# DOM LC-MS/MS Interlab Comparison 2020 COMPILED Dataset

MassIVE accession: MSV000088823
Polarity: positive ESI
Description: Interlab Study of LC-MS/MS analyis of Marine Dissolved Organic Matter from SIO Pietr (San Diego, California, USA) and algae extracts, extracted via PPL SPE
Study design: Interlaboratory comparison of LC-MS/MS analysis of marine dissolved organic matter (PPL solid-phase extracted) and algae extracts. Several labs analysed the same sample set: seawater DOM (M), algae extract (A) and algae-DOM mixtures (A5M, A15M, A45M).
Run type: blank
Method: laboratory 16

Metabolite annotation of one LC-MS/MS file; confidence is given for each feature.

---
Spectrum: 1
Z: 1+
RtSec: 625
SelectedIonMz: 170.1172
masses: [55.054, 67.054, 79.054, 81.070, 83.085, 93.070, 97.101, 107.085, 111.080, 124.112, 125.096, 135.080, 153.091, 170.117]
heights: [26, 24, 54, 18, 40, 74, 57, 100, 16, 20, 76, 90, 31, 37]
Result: Composition C9H16NO2+; not identified further.
Annotated peaks: 55.054 C4H7+ (loss of C5H9NO2); 67.054 C5H7+ (loss of C4H9NO2); 79.054 C6H7+ (loss of C3H9NO2); 81.070 C6H9+ (loss of C3H7NO2); 83.085 C6H11+ (loss of C3H5NO2); 93.070 C7H9+ (loss of C2H7NO2); 97.101 C7H13+ (loss of C2H3NO2); 107.085 C8H11+ (loss of CH5NO2); 111.080 C7H11O+ (loss of C2H5NO); 124.112 C8H14N+ (loss of CH2O2); 125.096 C8H13O+ (loss of CH3NO); 135.080 C9H11O+ (loss of H2O + NH3); 153.091 C9H13O2+ (loss of NH3); 170.117 C9H16NO2+ (precursor)

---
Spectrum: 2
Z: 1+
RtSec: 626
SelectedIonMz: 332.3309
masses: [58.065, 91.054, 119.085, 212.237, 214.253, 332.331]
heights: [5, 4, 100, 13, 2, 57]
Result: Composition C23H42N+; not identified further.
Annotated peaks: 58.065 C3H8N+; 119.085 C9H11+; 212.237 C14H30N+ (loss of C9H12); 332.331 C23H42N+ (precursor)

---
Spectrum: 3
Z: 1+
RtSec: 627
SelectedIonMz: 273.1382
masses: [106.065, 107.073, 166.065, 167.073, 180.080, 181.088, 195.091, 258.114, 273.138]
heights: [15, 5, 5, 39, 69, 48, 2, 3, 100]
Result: Best ion formula, uncertain: C19H17N2+.
Candidates for C19H16N2 [M+H]+, with the chance of each: 44% N-methyl-N-phenylcarbazol-9-amine, CN(c1ccccc1)n1c2ccccc2c2ccccc21; 56% something else
Annotated peaks: 106.065 C7H8N+ (loss of C12H9N); 166.065 C12H8N+ (loss of C7H9N); 167.073 C12H9N+•; 180.080 C13H10N+ (loss of C6H7N); 181.088 C13H11N+•; 273.138 C19H17N2+ (precursor)

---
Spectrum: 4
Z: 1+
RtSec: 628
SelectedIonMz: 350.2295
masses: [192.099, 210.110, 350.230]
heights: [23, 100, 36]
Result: Composition C18H33NNaO4+; not identified further.
Annotated peaks: 192.099 C9H15NNaO2+ (loss of C9H18O2); 210.110 C9H17NNaO3+ (loss of C9H16O); 350.230 C18H33NNaO4+ (precursor)

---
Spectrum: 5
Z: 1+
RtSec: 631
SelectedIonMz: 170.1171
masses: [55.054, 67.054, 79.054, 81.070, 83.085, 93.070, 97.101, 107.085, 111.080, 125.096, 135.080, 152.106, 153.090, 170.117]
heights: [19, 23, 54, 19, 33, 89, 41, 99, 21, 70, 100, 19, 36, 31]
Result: Composition C9H16NO2+; not identified further.
Annotated peaks: 55.054 C4H7+ (loss of C5H9NO2); 67.054 C5H7+ (loss of C4H9NO2); 79.054 C6H7+ (loss of C3H9NO2); 81.070 C6H9+ (loss of C3H7NO2); 83.085 C6H11+ (loss of C3H5NO2); 93.070 C7H9+ (loss of C2H7NO2); 97.101 C7H13+ (loss of C2H3NO2); 107.085 C8H11+ (loss of CH5NO2); 111.080 C7H11O+ (loss of C2H5NO); 125.096 C8H13O+ (loss of CH3NO); 135.080 C9H11O+ (loss of H2O + NH3); 152.106 C9H14NO+ (loss of H2O); 153.090 C9H13O2+ (loss of NH3); 170.117 C9H16NO2+ (precursor)

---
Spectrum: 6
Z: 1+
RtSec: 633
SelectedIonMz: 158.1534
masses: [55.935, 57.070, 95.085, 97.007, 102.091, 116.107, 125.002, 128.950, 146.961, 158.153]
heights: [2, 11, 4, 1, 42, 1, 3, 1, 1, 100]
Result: Ion C9H20NO+, likely [M+H]+ of C9H19NO; structure open.
Annotated peaks: 57.070 C4H9+ (loss of C5H11NO); 95.085 C7H11+ (loss of C2H9NO); 102.091 C5H12NO+ (loss of C4H8); 158.153 C9H20NO+ (precursor)

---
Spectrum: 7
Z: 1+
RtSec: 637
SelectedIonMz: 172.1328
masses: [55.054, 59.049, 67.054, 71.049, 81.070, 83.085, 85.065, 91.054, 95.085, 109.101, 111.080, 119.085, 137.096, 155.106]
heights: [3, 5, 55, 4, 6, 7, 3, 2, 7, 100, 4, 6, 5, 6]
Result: Composition C9H18NO2+; not identified further.
Annotated peaks: 59.049 C3H7O+ (loss of C6H11NO); 67.054 C5H7+ (loss of C4H11NO2); 81.070 C6H9+ (loss of C3H9NO2); 83.085 C6H11+ (loss of C3H7NO2); 95.085 C7H11+ (loss of C2H7NO2); 109.101 C8H13+ (loss of CH5NO2); 111.080 C7H11O+ (loss of C2H7NO); 119.085 C9H11+ (loss of 2 H2O + NH3); 137.096 C9H13O+ (loss of H2O + NH3); 155.106 C9H15O2+ (loss of NH3)

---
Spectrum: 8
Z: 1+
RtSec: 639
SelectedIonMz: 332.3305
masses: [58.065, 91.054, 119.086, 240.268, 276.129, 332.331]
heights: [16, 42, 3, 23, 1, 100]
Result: Composition C23H42N+; not identified further. Likely class: Benzene and substituted derivatives.
Annotated peaks: 58.065 C3H8N+; 91.054 C7H7+; 119.086 C9H11+; 240.268 C16H34N+ (loss of C7H8); 332.331 C23H42N+ (precursor)

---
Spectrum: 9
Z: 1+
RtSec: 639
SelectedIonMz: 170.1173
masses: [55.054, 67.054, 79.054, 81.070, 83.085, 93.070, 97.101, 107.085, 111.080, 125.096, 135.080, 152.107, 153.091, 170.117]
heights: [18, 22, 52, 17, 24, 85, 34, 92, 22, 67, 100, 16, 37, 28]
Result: Composition C9H16NO2+; not identified further.
Annotated peaks: 55.054 C4H7+ (loss of C5H9NO2); 67.054 C5H7+ (loss of C4H9NO2); 79.054 C6H7+ (loss of C3H9NO2); 81.070 C6H9+ (loss of C3H7NO2); 83.085 C6H11+ (loss of C3H5NO2); 93.070 C7H9+ (loss of C2H7NO2); 97.101 C7H13+ (loss of C2H3NO2); 107.085 C8H11+ (loss of CH5NO2); 111.080 C7H11O+ (loss of C2H5NO); 125.096 C8H13O+ (loss of CH3NO); 135.080 C9H11O+ (loss of H2O + NH3); 152.107 C9H14NO+ (loss of H2O); 153.091 C9H13O2+ (loss of NH3); 170.117 C9H16NO2+ (precursor)

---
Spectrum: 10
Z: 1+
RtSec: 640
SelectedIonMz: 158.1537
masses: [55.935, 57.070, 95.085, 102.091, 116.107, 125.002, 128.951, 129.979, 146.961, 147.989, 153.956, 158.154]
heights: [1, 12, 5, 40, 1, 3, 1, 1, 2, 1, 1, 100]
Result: Ion C9H20NO+, likely [M+H]+ of C9H19NO; structure open.
Annotated peaks: 57.070 C4H9+ (loss of C5H11NO); 95.085 C7H11+ (loss of C2H9NO); 102.091 C5H12NO+ (loss of C4H8); 158.154 C9H20NO+ (precursor)

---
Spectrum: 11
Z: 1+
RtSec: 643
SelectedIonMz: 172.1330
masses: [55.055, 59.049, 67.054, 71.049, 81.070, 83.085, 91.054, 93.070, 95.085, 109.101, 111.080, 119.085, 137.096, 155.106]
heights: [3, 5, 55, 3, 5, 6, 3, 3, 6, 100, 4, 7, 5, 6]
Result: Composition C9H18NO2+; not identified further.
Annotated peaks: 59.049 C3H7O+ (loss of C6H11NO); 67.054 C5H7+ (loss of C4H11NO2); 81.070 C6H9+ (loss of C3H9NO2); 83.085 C6H11+ (loss of C3H7NO2); 95.085 C7H11+ (loss of C2H7NO2); 109.101 C8H13+ (loss of CH5NO2); 119.085 C9H11+ (loss of 2 H2O + NH3); 137.096 C9H13O+ (loss of H2O + NH3); 155.106 C9H15O2+ (loss of NH3)

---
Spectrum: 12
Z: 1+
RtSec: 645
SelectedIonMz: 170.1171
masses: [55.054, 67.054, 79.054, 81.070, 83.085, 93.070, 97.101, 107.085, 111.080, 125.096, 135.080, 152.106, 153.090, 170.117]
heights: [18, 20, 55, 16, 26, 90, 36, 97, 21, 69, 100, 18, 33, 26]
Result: Composition C9H16NO2+; not identified further.
Annotated peaks: 55.054 C4H7+ (loss of C5H9NO2); 67.054 C5H7+ (loss of C4H9NO2); 79.054 C6H7+ (loss of C3H9NO2); 81.070 C6H9+ (loss of C3H7NO2); 83.085 C6H11+ (loss of C3H5NO2); 93.070 C7H9+ (loss of C2H7NO2); 97.101 C7H13+ (loss of C2H3NO2); 107.085 C8H11+ (loss of CH5NO2); 111.080 C7H11O+ (loss of C2H5NO); 125.096 C8H13O+ (loss of CH3NO); 135.080 C9H11O+ (loss of H2O + NH3); 152.106 C9H14NO+ (loss of H2O); 153.090 C9H13O2+ (loss of NH3); 170.117 C9H16NO2+ (precursor)
